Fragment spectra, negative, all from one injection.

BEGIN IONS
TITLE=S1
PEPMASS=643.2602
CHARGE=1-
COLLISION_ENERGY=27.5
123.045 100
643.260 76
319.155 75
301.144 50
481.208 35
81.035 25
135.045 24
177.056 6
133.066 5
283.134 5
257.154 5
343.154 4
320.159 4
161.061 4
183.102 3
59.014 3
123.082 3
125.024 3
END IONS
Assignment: Likely formula C30H44O15 ([M-H]-, ion C30H43O15-).
Peaks:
643.260 C30H43O15- precursor
481.208 C24H33O10-
343.154 C20H23O5-
319.155 C18H23O5-
301.144 C18H21O4-
283.134 C18H19O3-
257.154 C17H21O2-
177.056 C10H9O3-
135.045 C8H7O2-
133.066 C9H9O-
123.045 C7H7O2-
81.035 C5H5O-

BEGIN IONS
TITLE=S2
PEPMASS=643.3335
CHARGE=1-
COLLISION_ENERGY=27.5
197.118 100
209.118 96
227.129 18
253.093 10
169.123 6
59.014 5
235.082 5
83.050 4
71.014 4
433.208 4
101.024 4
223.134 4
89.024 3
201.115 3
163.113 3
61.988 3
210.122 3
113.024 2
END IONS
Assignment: Ion formula C32H51O13-; adduct and structure open.
Peaks:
253.093 C9H17O8-
235.082 C9H15O7-
227.129 C12H19O4-
209.118 C12H17O3-
197.118 C11H17O3-
169.123 C10H17O2-
83.050 C5H7O-
59.014 C2H3O2-

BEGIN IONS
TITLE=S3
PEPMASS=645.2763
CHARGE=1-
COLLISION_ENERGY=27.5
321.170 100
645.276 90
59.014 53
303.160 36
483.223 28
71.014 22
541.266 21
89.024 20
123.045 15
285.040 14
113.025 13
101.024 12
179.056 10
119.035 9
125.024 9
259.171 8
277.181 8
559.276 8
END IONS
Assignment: Likely formula C30H46O15 ([M-H]-, ion C30H45O15-).
Peaks:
645.276 C30H45O15- precursor
559.276 C27H43O12-
541.266 C27H41O11-
483.223 C24H35O10-
321.170 C18H25O5-
303.160 C18H23O4-
285.040 C15H9O6-
277.181 C17H25O3-
259.171 C17H23O2-
179.056 C6H11O6-
125.024 C6H5O3-
123.045 C7H7O2-
119.035 C4H7O4-
113.025 C5H5O3-
101.024 C4H5O3-
89.024 C3H5O3-
71.014 C3H3O2-
59.014 C2H3O2-

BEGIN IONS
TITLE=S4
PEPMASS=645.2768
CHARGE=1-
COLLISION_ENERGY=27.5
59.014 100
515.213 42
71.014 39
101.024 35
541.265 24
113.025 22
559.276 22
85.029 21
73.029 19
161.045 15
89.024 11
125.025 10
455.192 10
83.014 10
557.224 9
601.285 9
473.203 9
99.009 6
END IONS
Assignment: Likely formula C30H46O15 ([M-H]-, ion C30H45O15-).
Peaks:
601.285 C29H45O13-
559.276 C27H43O12-
557.224 C26H37O13-
541.265 C27H41O11-
515.213 C24H35O12-
473.203 C22H33O11-
455.192 C22H31O10-
161.045 C6H9O5-
125.025 C6H5O3-
113.025 C5H5O3-
101.024 C4H5O3-
99.009 C4H3O3-
89.024 C3H5O3-
85.029 C4H5O2-
83.014 C4H3O2-
73.029 C3H5O2-
71.014 C3H3O2-
59.014 C2H3O2-

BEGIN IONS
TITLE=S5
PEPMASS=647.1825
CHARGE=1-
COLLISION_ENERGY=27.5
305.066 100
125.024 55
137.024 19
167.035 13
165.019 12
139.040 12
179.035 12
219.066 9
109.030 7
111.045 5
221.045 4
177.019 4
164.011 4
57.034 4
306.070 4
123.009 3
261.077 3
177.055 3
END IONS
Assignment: Best formula C27H36O18 as [M-H]-; not identified further.
Peaks:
305.066 C15H13O7-
221.045 C11H9O5-
219.066 C12H11O4-
179.035 C9H7O4-
177.019 C9H5O4-
167.035 C8H7O4-
165.019 C8H5O4-
139.040 C7H7O3-
137.024 C7H5O3-
125.024 C6H5O3-
111.045 C6H7O2-
109.030 C6H5O2-

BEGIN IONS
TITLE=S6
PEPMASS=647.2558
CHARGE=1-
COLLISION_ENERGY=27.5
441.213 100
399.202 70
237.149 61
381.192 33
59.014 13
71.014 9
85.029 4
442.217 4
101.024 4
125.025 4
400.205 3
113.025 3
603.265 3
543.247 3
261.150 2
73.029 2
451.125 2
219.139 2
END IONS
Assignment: Likely formula C29H44O16 ([M-H]-, ion C29H43O16-).
Peaks:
441.213 C22H33O9-
399.202 C20H31O8-
381.192 C20H29O7-
237.149 C14H21O3-
85.029 C4H5O2-
71.014 C3H3O2-
59.014 C2H3O2-

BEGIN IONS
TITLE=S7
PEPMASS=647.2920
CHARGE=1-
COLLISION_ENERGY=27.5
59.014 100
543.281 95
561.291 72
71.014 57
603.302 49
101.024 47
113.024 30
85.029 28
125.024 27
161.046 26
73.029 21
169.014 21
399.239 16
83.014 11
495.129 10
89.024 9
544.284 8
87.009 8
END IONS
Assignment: Ion formula C30H47O15-; adduct and structure open.
Peaks:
603.302 C29H47O13-
561.291 C27H45O12-
543.281 C27H43O11-
399.239 C21H35O7-
169.014 C7H5O5-
161.046 C6H9O5-
125.024 C6H5O3-
113.024 C5H5O3-
101.024 C4H5O3-
89.024 C3H5O3-
87.009 C3H3O3-
85.029 C4H5O2-
83.014 C4H3O2-
73.029 C3H5O2-
71.014 C3H3O2-
59.014 C2H3O2-

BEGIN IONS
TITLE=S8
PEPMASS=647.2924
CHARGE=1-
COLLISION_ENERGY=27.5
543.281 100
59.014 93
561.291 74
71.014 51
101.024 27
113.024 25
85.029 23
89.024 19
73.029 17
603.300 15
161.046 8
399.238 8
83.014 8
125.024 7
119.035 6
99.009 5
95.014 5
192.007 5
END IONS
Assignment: Ion formula C30H47O15-; adduct and structure open.
Peaks:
561.291 C27H45O12-
543.281 C27H43O11-
399.238 C21H35O7-
161.046 C6H9O5-
125.024 C6H5O3-
119.035 C4H7O4-
113.024 C5H5O3-
101.024 C4H5O3-
99.009 C4H3O3-
95.014 C5H3O2-
89.024 C3H5O3-
85.029 C4H5O2-
83.014 C4H3O2-
73.029 C3H5O2-
71.014 C3H3O2-
59.014 C2H3O2-

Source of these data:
Study organism: Ardisia japonica
Instrument: Q Exactive
Project: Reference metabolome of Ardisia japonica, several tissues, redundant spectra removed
